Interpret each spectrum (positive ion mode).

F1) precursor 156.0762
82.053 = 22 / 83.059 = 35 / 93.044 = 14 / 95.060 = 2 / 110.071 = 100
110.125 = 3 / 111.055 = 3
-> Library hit: histidine; C6H9N3O2; [M+H]+; NC(Cc1cnc[nH]1)C(=O)O. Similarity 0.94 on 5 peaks. RT 30 s.
Peak formulas, by exact mass: 83.059 C4H7N2+ (C2H3NO2 lost) | 93.044 C5H5N2+ (CH5NO2 lost) | 95.060 C5H7N2+ (CH3NO2 lost) | 110.071 C5H8N3+ histidine immonium

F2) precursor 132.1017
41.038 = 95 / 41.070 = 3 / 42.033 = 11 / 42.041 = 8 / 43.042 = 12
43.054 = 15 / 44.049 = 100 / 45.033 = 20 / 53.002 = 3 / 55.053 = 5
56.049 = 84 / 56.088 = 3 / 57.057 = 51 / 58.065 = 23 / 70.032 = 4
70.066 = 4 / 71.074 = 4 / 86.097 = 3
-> Ion C6H14NO2+, likely [M+H]+ of C6H13NO2; structure open. Confidence 0.98. RT 35 s.
Peak formulas, by exact mass: 41.038 C3H5+ (C3H9NO2 lost) | 42.033 C2H4N+ (C4H10O2 lost) | 43.054 C3H7+ (C3H7NO2 lost) | 44.049 C2H6N+ (C4H8O2 lost) | 45.033 C2H5O+ (C4H9NO lost) | 56.049 C3H6N+ (C3H8O2 lost) | 58.065 C3H8N+ (C3H6O2 lost)
Candidates for C6H13NO2 [M+H]+, with the chance of each: Leucine, CC(C)CC(N)C(=O)O (40%) | Isoleucine, CCC(C)C(N)C(=O)O (20%) | not listed (40%)

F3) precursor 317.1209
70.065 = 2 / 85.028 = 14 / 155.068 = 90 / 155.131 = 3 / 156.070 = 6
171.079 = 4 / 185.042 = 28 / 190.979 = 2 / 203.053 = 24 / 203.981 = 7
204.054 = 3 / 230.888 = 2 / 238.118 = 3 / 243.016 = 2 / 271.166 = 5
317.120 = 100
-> Ion C12H22NaO8+, likely [M+Na]+ of C12H22O8; structure open. Confidence 0.96. RT 58 s.
Peak formulas, by exact mass: 85.028 C4H5O2+ | 155.068 C6H12NaO3+ | 185.042 C6H10NaO5+ | 203.053 C6H12NaO6+ | 317.120 C12H22NaO8+ (precursor)

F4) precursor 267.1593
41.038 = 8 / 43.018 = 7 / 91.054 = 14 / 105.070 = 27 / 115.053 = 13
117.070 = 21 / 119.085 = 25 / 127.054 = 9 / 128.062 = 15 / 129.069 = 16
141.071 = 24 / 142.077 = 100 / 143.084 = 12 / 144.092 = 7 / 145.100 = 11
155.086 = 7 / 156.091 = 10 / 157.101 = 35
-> Ion C15H23O4+, likely [M+H]+ of C15H22O4; structure open. Confidence 0.97. RT 85 s.
Peak formulas, by exact mass: 41.038 C3H5+ | 43.018 C2H3O+ | 91.054 C7H7+ | 105.070 C8H9+ | 117.070 C9H9+ | 119.085 C9H11+ | 127.054 C10H7+ | 128.062 C10H8+• | 129.069 C10H9+ | 142.077 C11H10+• | 145.100 C11H13+ | 155.086 C12H11+ | 157.101 C12H13+

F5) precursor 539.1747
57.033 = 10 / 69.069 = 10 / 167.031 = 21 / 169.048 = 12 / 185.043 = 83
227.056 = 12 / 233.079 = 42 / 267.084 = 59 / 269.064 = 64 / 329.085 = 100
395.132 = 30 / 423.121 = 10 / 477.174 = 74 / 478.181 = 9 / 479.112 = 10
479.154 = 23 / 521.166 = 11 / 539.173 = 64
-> Ion C23H32NaO13+, likely [M+Na]+ of C23H32O13; structure open. Likely class: Saccharolipids. Confidence 0.95. RT 89 s.
Peak formulas, by exact mass: 57.033 C3H5O+ | 167.031 C6H8NaO4+ | 169.048 C8H9O4+ | 185.043 C6H10NaO5+ | 227.056 C10H11O6+ | 233.079 C11H14NaO4+ | 267.084 C11H16NaO6+ | 477.174 C22H30NaO10+ (CH2O3 lost) | 539.173 C23H32NaO13+ (precursor)
Candidates for C23H32O13 [M+Na]+, with the chance of each: COc1cc(C=CCO)cc(OC)c1OC1OC(COC(=O)CC(C)(O)CC(=O)O)C(O)C(O)C1O (44%) | COC(=O)CCc1ccc(OC)cc1OC1OC(COC(=O)CC(C)(O)CC(=O)O)C(O)C(O)C1O (5%) | not listed (51%)

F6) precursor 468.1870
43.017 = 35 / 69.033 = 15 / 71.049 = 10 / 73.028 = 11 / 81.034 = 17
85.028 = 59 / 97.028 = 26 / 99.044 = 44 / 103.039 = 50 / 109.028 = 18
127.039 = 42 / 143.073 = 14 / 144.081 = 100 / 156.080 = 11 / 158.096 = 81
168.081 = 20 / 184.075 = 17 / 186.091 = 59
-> Ion C22H30NO10+, likely [M+H]+ of C22H29NO10; structure open. Confidence 0.98. RT 89 s.
Peak formulas, by exact mass: 43.017 C2H3O+ | 69.033 C4H5O+ | 71.049 C4H7O+ | 73.028 C3H5O2+ | 81.034 C5H5O+ | 85.028 C4H5O2+ | 97.028 C5H5O2+ | 99.044 C5H7O2+ | 103.039 C4H7O3+ | 109.028 C6H5O2+ | 127.039 C6H7O3+ | 143.073 C10H9N+• | 144.081 C10H10N+ | 156.080 C11H10N+ | 158.096 C11H12N+ | 168.081 C12H10N+ | 184.075 C12H10NO+ | 186.091 C12H12NO+
Candidates for C22H29NO10 [M+H]+, with the chance of each: CC(O)(CC(=O)O)CC(=O)OCC1OC(OCCc2c[nH]c3ccccc23)C(O)C(O)C1O (in silico) (18%) | not listed (82%)

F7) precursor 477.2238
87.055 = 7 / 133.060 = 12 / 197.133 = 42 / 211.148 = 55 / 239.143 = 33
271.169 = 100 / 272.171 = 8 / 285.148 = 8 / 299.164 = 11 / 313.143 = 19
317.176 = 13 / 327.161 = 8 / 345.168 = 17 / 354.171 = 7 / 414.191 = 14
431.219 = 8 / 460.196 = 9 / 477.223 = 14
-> Ion C24H33N2O8+, likely [M+H]+ of C24H32N2O8; structure open. Confidence 0.93. RT 97 s.
Peak formulas, by exact mass: 87.055 C3H7N2O+ | 133.060 C4H9N2O3+ | 211.148 C16H19+ | 239.143 C17H19O+ | 271.169 C18H23O2+ | 285.148 C18H21O3+ | 299.164 C19H23O3+ | 313.143 C19H21O4+ | 317.176 C22H23NO+• | 345.168 C20H25O5+ | 354.171 C21H24NO4+ | 414.191 C23H28NO6+ (CH5NO2 lost) | 460.196 C24H30NO8+ (NH3 lost) | 477.223 C24H33N2O8+ (precursor)

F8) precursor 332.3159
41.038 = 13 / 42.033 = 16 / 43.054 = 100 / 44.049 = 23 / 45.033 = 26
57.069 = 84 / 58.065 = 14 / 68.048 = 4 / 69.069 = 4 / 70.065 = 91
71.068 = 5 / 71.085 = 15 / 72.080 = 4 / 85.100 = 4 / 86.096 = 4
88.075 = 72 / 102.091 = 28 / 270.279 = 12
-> Ion formula C19H42NO3+; adduct and structure open. Likely class: Organonitrogen compounds. Confidence 1.00. RT 98 s.
Peak formulas, by exact mass: 41.038 C3H5+ | 42.033 C2H4N+ | 43.054 C3H7+ | 44.049 C2H6N+ | 45.033 C2H5O+ | 57.069 C4H9+ | 58.065 C3H8N+ | 69.069 C5H9+ | 70.065 C4H8N+ | 71.085 C5H11+ | 85.100 C6H13+ | 88.075 C4H10NO+ | 102.091 C5H12NO+ | 270.279 C17H36NO+ (C2H6O2 lost)
Candidates, with the chance of each: tris(2-hydroxyethyl)-tridecylazanium, CCCCCCCCCCCCC[N+](CCO)(CCO)CCO as [M]+ (30%) | 2-[3-dodecoxypropyl(2-hydroxyethyl)amino]ethanol, CCCCCCCCCCCCOCCCN(CCO)CCO as [M+H]+ (8%) | not listed (62%)

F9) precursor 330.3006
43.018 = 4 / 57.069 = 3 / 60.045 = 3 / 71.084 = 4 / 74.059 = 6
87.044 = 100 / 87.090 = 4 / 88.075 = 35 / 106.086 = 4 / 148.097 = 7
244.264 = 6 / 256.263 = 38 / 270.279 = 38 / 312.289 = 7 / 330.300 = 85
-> Ion formula C19H40NO3+; adduct and structure open. Confidence 0.98. RT 103 s.
Peak formulas, by exact mass: 74.059 C3H8NO+ | 87.044 C4H7O2+ | 88.075 C4H10NO+ | 106.086 C4H12NO2+ | 148.097 C6H14NO3+ | 244.264 C15H34NO+ (C4H6O2 lost) | 256.263 C16H34NO+ (C3H6O2 lost) | 270.279 C17H36NO+ (C2H4O2 lost) | 312.289 C19H38NO2+ (H2O lost) | 330.300 C19H40NO3+ (precursor)
Candidates for C19H39NO3 [M+H]+, with the chance of each: CCCCCCCCCCCCCN(CCO)CCOC(C)=O (in silico) (14%) | not listed (86%)

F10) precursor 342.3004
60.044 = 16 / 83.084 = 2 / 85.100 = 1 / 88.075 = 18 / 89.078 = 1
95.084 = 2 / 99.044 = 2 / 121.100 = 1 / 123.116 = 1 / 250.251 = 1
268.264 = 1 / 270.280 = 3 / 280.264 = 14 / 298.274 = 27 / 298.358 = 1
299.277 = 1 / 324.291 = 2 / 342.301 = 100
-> Tentative composition C20H40NO3+. Confidence 0.81. RT 105 s.
Peak formulas, by exact mass: 60.044 C2H6NO+ | 88.075 C4H10NO+ | 99.044 C5H7O2+ | 280.264 C18H34NO+ (C2H6O2 lost) | 298.274 C18H36NO2+ (C2H4O lost) | 324.291 C20H38NO2+ (H2O lost) | 342.301 C20H40NO3+ (precursor)

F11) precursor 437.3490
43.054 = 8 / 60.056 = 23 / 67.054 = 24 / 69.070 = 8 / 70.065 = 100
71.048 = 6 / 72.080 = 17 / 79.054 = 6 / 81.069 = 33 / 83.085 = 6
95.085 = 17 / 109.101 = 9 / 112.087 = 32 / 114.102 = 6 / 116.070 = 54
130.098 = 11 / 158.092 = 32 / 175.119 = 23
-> Ion C24H45N4O3+, likely [M+H]+ of C24H44N4O3; structure open. Confidence 0.96. RT 106 s.
Peak formulas, by exact mass: 43.054 C3H7+ | 67.054 C5H7+ | 69.070 C5H9+ | 70.065 C4H8N+ | 71.048 C4H7O+ | 72.080 C4H10N+ | 79.054 C6H7+ | 81.069 C6H9+ | 83.085 C6H11+ | 95.085 C7H11+ | 109.101 C8H13+ | 112.087 C5H10N3+ | 114.102 C5H12N3+ | 116.070 C5H10NO2+ | 130.098 C5H12N3O+ | 158.092 C6H12N3O2+ | 175.119 C6H15N4O2+

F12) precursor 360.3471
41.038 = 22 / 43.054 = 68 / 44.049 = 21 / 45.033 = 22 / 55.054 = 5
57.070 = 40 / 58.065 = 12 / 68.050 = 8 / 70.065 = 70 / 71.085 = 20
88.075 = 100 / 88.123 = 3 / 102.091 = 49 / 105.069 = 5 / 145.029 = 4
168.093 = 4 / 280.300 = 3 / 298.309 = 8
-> Ion formula C21H46NO3+; adduct and structure open. Likely class: Organonitrogen compounds. Confidence 0.96. RT 106 s.
Peak formulas, by exact mass: 41.038 C3H5+ | 43.054 C3H7+ | 44.049 C2H6N+ | 45.033 C2H5O+ | 55.054 C4H7+ | 57.070 C4H9+ | 58.065 C3H8N+ | 68.050 C4H6N+ | 70.065 C4H8N+ | 71.085 C5H11+ | 88.075 C4H10NO+ | 102.091 C5H12NO+ | 105.069 C8H9+ | 298.309 C19H40NO+ (C2H6O2 lost)
Candidates for C21H46NO3 [M]+, with the chance of each: CCCCCCCCCCCCCCC[N+](CCO)(CCO)CCO (in silico) (15%) | not listed (85%)

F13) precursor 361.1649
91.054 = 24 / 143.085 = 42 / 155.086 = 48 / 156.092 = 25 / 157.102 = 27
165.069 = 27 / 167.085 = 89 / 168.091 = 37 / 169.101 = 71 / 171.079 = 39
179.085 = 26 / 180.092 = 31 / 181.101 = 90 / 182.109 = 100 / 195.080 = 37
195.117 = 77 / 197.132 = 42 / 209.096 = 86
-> Ion C20H25O6+, likely [M+H]+ of C20H24O6; structure open. Confidence 0.96. RT 109 s.
Peak formulas, by exact mass: 91.054 C7H7+ | 143.085 C11H11+ | 155.086 C12H11+ | 156.092 C12H12+• | 157.102 C12H13+ | 165.069 C13H9+ | 167.085 C13H11+ | 169.101 C13H13+ | 171.079 C12H11O+ | 179.085 C14H11+ | 180.092 C14H12+• | 181.101 C14H13+ | 182.109 C14H14+• | 195.080 C14H11O+ | 195.117 C15H15+ | 197.132 C15H17+ | 209.096 C15H13O+

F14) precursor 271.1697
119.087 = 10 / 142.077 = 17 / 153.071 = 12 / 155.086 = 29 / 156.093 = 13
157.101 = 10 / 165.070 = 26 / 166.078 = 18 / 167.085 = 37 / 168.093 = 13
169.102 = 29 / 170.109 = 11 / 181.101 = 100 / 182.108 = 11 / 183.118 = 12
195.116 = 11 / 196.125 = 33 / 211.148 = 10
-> Tentative composition C18H23O2+. Confidence 0.81. RT 115 s.
Peak formulas, by exact mass: 142.077 C11H10+• | 155.086 C12H11+ | 156.093 C12H12+• | 157.101 C12H13+ | 166.078 C13H10+• | 167.085 C13H11+ | 168.093 C13H12+• | 169.102 C13H13+ | 170.109 C13H14+• | 181.101 C14H13+ (C4H10O2 lost) | 182.108 C14H14+• | 195.116 C15H15+ (C3H8O2 lost) | 196.125 C15H16+• | 211.148 C16H19+ (C2H4O2 lost)

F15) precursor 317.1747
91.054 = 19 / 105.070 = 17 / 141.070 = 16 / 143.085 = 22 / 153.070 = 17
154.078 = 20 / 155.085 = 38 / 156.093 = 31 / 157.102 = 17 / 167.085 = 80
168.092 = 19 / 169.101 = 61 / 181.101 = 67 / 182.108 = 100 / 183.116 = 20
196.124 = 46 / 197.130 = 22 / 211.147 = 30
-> Ion formula C19H25O4+; adduct and structure open. Confidence 0.99. RT 116 s.
Peak formulas, by exact mass: 91.054 C7H7+ | 105.070 C8H9+ | 141.070 C11H9+ | 143.085 C11H11+ | 153.070 C12H9+ | 154.078 C12H10+• | 155.085 C12H11+ | 156.093 C12H12+• | 157.102 C12H13+ | 167.085 C13H11+ | 169.101 C13H13+ | 181.101 C14H13+ | 182.108 C14H14+• | 183.116 C14H15+ | 196.124 C15H16+• | 211.147 C16H19+

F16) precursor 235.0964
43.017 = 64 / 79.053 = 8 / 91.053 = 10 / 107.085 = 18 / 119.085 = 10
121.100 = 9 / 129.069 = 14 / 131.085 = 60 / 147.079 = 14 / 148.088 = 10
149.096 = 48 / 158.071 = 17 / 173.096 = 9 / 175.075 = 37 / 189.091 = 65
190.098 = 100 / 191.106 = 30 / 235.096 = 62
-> Ion formula C13H15O4+; adduct and structure open. Confidence 1.00. RT 118 s.
Peak formulas, by exact mass: 43.017 C2H3O+ | 79.053 C6H7+ | 91.053 C7H7+ | 107.085 C8H11+ | 119.085 C9H11+ | 121.100 C9H13+ | 129.069 C10H9+ | 131.085 C10H11+ | 148.088 C10H12O+• | 149.096 C10H13O+ (C3H2O3 lost) | 173.096 C12H13O+ (CH2O3 lost) | 175.075 C11H11O2+ (C2H4O2 lost) | 189.091 C12H13O2+ (CH2O2 lost) | 190.098 C12H14O2+• | 191.106 C12H15O2+ (CO2 lost) | 235.096 C13H15O4+ (precursor)

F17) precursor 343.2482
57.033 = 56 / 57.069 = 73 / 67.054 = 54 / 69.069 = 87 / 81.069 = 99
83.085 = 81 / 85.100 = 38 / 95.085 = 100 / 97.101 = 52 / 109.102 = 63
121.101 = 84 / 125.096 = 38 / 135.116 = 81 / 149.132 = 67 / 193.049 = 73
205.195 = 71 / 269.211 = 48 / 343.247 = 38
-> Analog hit: MG 16:1 | [M+H-H2O]+ | delta +31.9898 | +O2. Ion formula C19H35O5+. Reads as two more oxygens. The scaffold is a hypothesis. RT 125 s.
Peak formulas, by exact mass: 57.033 C3H5O+ | 57.069 C4H9+ | 67.054 C5H7+ | 69.069 C5H9+ | 81.069 C6H9+ | 83.085 C6H11+ | 85.100 C6H13+ | 95.085 C7H11+ | 97.101 C7H13+ | 109.102 C8H13+ | 121.101 C9H13+ | 125.096 C8H13O+ | 135.116 C10H15+ | 149.132 C11H17+ | 269.211 C16H29O3+ (C3H6O2 lost) | 343.247 C19H35O5+ (precursor)

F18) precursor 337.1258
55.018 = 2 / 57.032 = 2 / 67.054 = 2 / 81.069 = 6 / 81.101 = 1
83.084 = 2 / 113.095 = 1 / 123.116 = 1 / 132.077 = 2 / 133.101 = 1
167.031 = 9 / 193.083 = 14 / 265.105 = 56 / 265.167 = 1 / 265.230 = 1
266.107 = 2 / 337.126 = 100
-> Ion C15H22NaO7+, likely [M+Na]+ of C15H22O7; structure open. Confidence 0.94. RT 127 s.
Peak formulas, by exact mass: 81.069 C6H9+ | 167.031 C6H8NaO4+ | 193.083 C9H14NaO3+ | 265.105 C12H18NaO5+ (C3H4O2 lost) | 337.126 C15H22NaO7+ (precursor)

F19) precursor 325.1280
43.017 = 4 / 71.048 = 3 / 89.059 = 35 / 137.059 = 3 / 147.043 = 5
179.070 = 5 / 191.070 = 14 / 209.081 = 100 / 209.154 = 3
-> Ion C16H21O7+, likely [M+H]+ of C16H20O7; structure open. Confidence 0.77. RT 129 s.
Peak formulas, by exact mass: 89.059 C4H9O2+ | 147.043 C9H7O2+ | 179.070 C10H11O3+ | 191.070 C11H11O3+ | 209.081 C11H13O4+

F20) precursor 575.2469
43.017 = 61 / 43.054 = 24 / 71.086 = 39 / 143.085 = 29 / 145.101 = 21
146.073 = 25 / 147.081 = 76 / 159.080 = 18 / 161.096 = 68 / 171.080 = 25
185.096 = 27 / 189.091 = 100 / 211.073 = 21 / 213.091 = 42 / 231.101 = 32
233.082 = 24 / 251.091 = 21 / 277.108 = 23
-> Ion C28H40NaO11+, likely [M+Na]+ of C28H40O11; structure open. Another ion of the same compound would help confirm this. Confidence 0.93. RT 167 s.
Peak formulas, by exact mass: 43.017 C2H3O+ | 43.054 C3H7+ | 71.086 C5H11+ | 143.085 C11H11+ | 145.101 C11H13+ | 146.073 C10H10O+• | 147.081 C10H11O+ | 159.080 C11H11O+ | 161.096 C11H13O+ | 171.080 C12H11O+ | 185.096 C13H13O+ | 189.091 C12H13O2+ | 211.073 C12H12NaO2+ | 213.091 C14H13O2+ | 231.101 C14H15O3+ | 251.091 C13H15O5+

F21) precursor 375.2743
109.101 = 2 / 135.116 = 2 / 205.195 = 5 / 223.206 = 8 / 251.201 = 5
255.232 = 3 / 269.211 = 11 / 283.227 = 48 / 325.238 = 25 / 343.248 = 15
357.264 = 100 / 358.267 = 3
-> Ion C20H39O6+, likely [M+H]+ of C20H38O6; structure open. Confidence 0.95. RT 175 s.
Peak formulas, by exact mass: 205.195 C15H25+ | 223.206 C15H27O+ | 269.211 C16H29O3+ | 283.227 C17H31O3+ (C3H8O3 lost) | 325.238 C19H33O4+ (CH6O2 lost) | 343.248 C19H35O5+ (CH4O lost) | 357.264 C20H37O5+ (H2O lost)
Candidates for C20H38O6 [M+H]+, with the chance of each: COC(=O)CCCCCCCCCCCCCCC(=O)OCC(O)CO (in silico) (20%) | not listed (80%)

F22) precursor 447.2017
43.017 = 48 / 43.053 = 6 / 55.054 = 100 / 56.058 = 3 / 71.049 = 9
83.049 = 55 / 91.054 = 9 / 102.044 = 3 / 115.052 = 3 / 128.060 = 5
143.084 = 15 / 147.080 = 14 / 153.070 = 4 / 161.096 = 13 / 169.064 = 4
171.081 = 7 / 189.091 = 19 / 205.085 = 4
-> Ion C24H31O8+, likely [M+H]+ of C24H30O8; structure open. Confidence 0.92. RT 189 s.
Peak formulas, by exact mass: 43.017 C2H3O+ | 55.054 C4H7+ | 71.049 C4H7O+ | 83.049 C5H7O+ | 91.054 C7H7+ | 147.080 C10H11O+ | 153.070 C12H9+ | 161.096 C11H13O+ | 189.091 C12H13O2+ | 205.085 C12H13O3+

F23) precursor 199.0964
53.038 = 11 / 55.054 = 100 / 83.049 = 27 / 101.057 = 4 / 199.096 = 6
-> Ion formula C10H15O4+; adduct and structure open. May be an in-source fragment. Confidence 1.00. RT 200 s.
Peak formulas, by exact mass: 53.038 C4H5+ | 55.054 C4H7+ | 83.049 C5H7O+ | 199.096 C10H15O4+ (precursor)

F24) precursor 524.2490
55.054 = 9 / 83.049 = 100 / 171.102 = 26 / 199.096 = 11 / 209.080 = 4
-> Ion C26H38NO10+, likely [M+NH4]+ of C26H34O10; structure open. Confidence 1.00. RT 200 s.
Peak formulas, by exact mass: 55.054 C4H7+ | 83.049 C5H7O+ | 171.102 C9H15O3+ | 199.096 C10H15O4+
Candidates for C26H34O10 [M+NH4]+, with the chance of each: Neohelmanthicin A, CC=C(C)C(=O)OC(c1cc(OC)c2c(c1)OCO2)C(C)OC(=O)C(C)(O)C(C)OC(=O)C(C)=CC (42%) | not listed (58%)

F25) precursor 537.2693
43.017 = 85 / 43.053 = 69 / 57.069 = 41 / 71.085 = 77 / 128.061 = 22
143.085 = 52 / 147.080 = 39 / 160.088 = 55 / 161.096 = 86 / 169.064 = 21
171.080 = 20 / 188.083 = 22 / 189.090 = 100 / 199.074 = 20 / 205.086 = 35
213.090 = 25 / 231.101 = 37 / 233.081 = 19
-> Ion formula C28H41O10+; adduct and structure open. Confidence 0.93. RT 230 s.
Peak formulas, by exact mass: 43.017 C2H3O+ | 43.053 C3H7+ | 57.069 C4H9+ | 71.085 C5H11+ | 128.061 C10H8+• | 143.085 C11H11+ | 147.080 C10H11O+ | 160.088 C11H12O+• | 161.096 C11H13O+ | 169.064 C12H9O+ | 171.080 C12H11O+ | 188.083 C12H12O2+• | 189.090 C12H13O2+ | 199.074 C13H11O2+ | 205.086 C12H13O3+ | 213.090 C14H13O2+ | 231.101 C14H15O3+ | 233.081 C13H13O4+

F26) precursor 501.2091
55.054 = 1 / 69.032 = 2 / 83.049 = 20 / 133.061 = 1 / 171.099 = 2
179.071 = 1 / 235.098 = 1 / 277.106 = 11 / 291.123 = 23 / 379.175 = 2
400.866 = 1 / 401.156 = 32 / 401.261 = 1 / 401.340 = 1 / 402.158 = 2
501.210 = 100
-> Ion C25H34NaO9+, likely [M+Na]+ of C25H34O9; structure open. Likely class: Prenol lipids. Confidence 0.99. RT 239 s.
Peak formulas, by exact mass: 55.054 C4H7+ | 83.049 C5H7O+ | 171.099 C7H16NaO3+ | 179.071 C10H11O3+ | 277.106 C15H17O5+ | 291.123 C16H19O5+ | 379.175 C20H27O7+ | 401.156 C20H26NaO7+ | 501.210 C25H34NaO9+ (precursor)
Candidates for C25H34O9 [M+Na]+, with the chance of each: C=C1C(=O)OC2CC(CO)CCC=C(C(=O)OC)C(OC(=O)C(C)C)C(OC(=O)C(C)=CC)C12 (in silico) (12%) | not listed (88%)

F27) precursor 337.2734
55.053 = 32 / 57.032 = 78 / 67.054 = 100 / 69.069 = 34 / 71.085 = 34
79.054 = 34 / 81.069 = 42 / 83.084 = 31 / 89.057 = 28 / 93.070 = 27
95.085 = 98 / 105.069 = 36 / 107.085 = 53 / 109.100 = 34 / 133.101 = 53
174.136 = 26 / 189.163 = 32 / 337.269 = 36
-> Ion formula C21H37O3+; adduct and structure open. Confidence 0.99. RT 243 s.
Peak formulas, by exact mass: 55.053 C4H7+ | 67.054 C5H7+ | 69.069 C5H9+ | 71.085 C5H11+ | 79.054 C6H7+ | 93.070 C7H9+ | 95.085 C7H11+ | 105.069 C8H9+ | 107.085 C8H11+ | 109.100 C8H13+ | 133.101 C10H13+ | 189.163 C14H21+

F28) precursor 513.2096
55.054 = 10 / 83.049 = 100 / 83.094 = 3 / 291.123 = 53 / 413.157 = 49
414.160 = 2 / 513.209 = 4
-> Ion C26H34NaO9+, likely [M+Na]+ of C26H34O9; structure open. Confidence 0.96. RT 245 s.
Peak formulas, by exact mass: 55.054 C4H7+ | 83.049 C5H7O+ | 291.123 C16H19O5+ | 513.209 C26H34NaO9+ (precursor)

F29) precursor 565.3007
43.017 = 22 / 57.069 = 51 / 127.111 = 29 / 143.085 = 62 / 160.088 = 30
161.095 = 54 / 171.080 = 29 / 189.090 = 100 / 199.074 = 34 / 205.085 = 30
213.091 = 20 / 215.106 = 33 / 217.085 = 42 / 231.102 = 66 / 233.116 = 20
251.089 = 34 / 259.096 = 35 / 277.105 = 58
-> Ion C30H45O10+, likely [M+H]+ of C30H44O10; structure open. Confidence 0.95. RT 272 s.
Peak formulas, by exact mass: 43.017 C2H3O+ | 57.069 C4H9+ | 127.111 C8H15O+ | 143.085 C11H11+ | 160.088 C11H12O+• | 161.095 C11H13O+ | 171.080 C12H11O+ | 189.090 C12H13O2+ | 199.074 C13H11O2+ | 205.085 C12H13O3+ | 213.091 C14H13O2+ | 215.106 C14H15O2+ | 217.085 C13H13O3+ | 231.102 C14H15O3+ | 233.116 C14H17O3+ | 259.096 C15H15O4+ | 277.105 C15H17O5+
Candidates for C30H44O10 [M+H]+, with the chance of each: CC=C(C)C(=O)OC1C(C)=C2C(C1OC(=O)CCCCCCC)C(C)(OC(C)=O)CC(O)C1(O)C(C)C(=O)OC21 (19%) | not listed (81%)

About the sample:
Species: Thapsia garganica
Preparation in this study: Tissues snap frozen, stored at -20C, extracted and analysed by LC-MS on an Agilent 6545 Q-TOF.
Data set: Thapsia Chemical Defense
Repository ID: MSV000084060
